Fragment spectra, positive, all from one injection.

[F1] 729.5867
85.1011 <382> | 86.0923 <735> | 163.1468 <450> = C12H19+ | 184.0723 <10000> | 185.0734 <496> | 188.1018 <398> | 279.1471 <386> | 299.1170 <428> | 337.2718 <1545> = C21H37O3+ | 339.2938 <1587> | 392.2885 <909> = C20H43NO4P+ | 522.5112 <375> | 542.4841 <587> | 543.4955 <1075> | 587.5225 <413> | 589.5501 <852> | 666.4769 <538> | 667.4753 <1011> | 668.5008 <462> | 725.5612 <447> | 726.5756 <886> | 727.5660 <579>
Fragments are those of a sphingomyelin. Mass fits SM 36:2;O2, C41H81N2O6P, as [M+H]+. Only the total of carbons and double bonds is known. RT = 11.0 min

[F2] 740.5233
120.9639 <545> | 137.1275 <533> | 161.0997 <629> | 163.0150 <890> = C5H8O4P+ | 165.0134 <732> | 184.0723 <10000> | 185.0783 <775> | 193.0766 <508> | 255.2131 <575> | 263.2728 <472> = C19H35+ | 282.2826 <823> | 313.2713 <1586> = C19H37O3+ | 314.2812 <660> = C22H36N+ | 332.2825 <502> | 385.2128 <484> | 415.2307 <581> | 451.4528 <496> | 599.5082 <4915> | 600.5090 <2554> = C35H71NO4P+ | 603.5078 <635> = C35H72O5P+ | 679.4589 <672> | 738.5460 <2046>
Composition C41H75NO8P+; not identified further. Class: Glycerophospholipids. RT = 10.9 min

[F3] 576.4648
97.1021 <420> | 104.9999 <10000> = C3H5O2S+ | 123.0110 <835> = C3H7O3S+ | 125.0769 <465> | 160.0138 <600> | 169.1915 <480> | 177.0252 <635> | 177.1608 <380> | 180.0762 <395> | 184.0696 <500> | 185.1882 <430> = C12H25O+ | 189.0873 <405> | 195.0066 <380> | 273.1915 <540> | 274.1927 <1145> | 291.1938 <835> = C18H27O3+ | 324.2859 <460> = C20H38NO2+ | 345.2103 <3396> | 346.2115 <570> | 347.2161 <510> | 531.4017 <1305> = C30H59O5S+ | 574.4953 <505>
C32H66NO5S+; most likely C32H62O5S as [M+NH4]+. No structure assigned. Class: Carboxylic acids and derivatives. RT = 10.9 min

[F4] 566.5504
82.0657 <228> | 123.1149 <216> | 127.0779 <195> | 181.0214 <206> | 204.1225 <236> | 224.2375 <409> | 236.2386 <346> | 251.1083 <399> | 252.2690 <1208> | 254.2478 <291> | 264.1749 <203> | 264.2687 <10000> | 265.2735 <1661> | 266.2716 <591> | 282.2773 <2296> = C18H36NO+ | 283.2866 <399> | 284.2923 <263> | 296.2926 <201> | 310.3105 <677> | 311.1383 <198> | 351.2921 <278> | 451.2273 <190>
Head-group and chain ions give ceramide: Cer 18:1;O2/18:0, C36H71NO3, [M+H]+. Double-bond positions are not determined. RT = 11.0 min

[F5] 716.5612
181.0853 <686> = C10H13O3+ | 184.0711 <10000> | 185.0780 <1617> | 186.0805 <455> | 222.1099 <462> = C12H16NO3+ | 253.2568 <435> | 261.2181 <734> = C18H29O+ | 318.3025 <544> | 340.3004 <775> | 459.3474 <1066> | 482.3494 <605> | 487.2940 <469> | 490.4956 <625> = C33H64NO+ | 527.5049 <469> | 538.5234 <557> | 560.4219 <537> | 561.5344 <564> = C34H74O3P+ | 573.4987 <571> = C34H70O4P+ | 577.5328 <836> | 655.7203 <503> | 678.4433 <584> | 714.5248 <714>
Level 3: PC O-32:2 | C40H78NO7P | [M+H]+. Only the total of carbons and double bonds is known. RT = 10.7 min

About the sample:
Organism or sample type: Homo sapiens
Acquired on: maXis
Clinical group: cystic fibrosis
Method: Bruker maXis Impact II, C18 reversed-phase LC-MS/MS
Material: sputum
Extract: ethyl acetate and methanol
Dataset: Longitudinal CF Sputum Samples
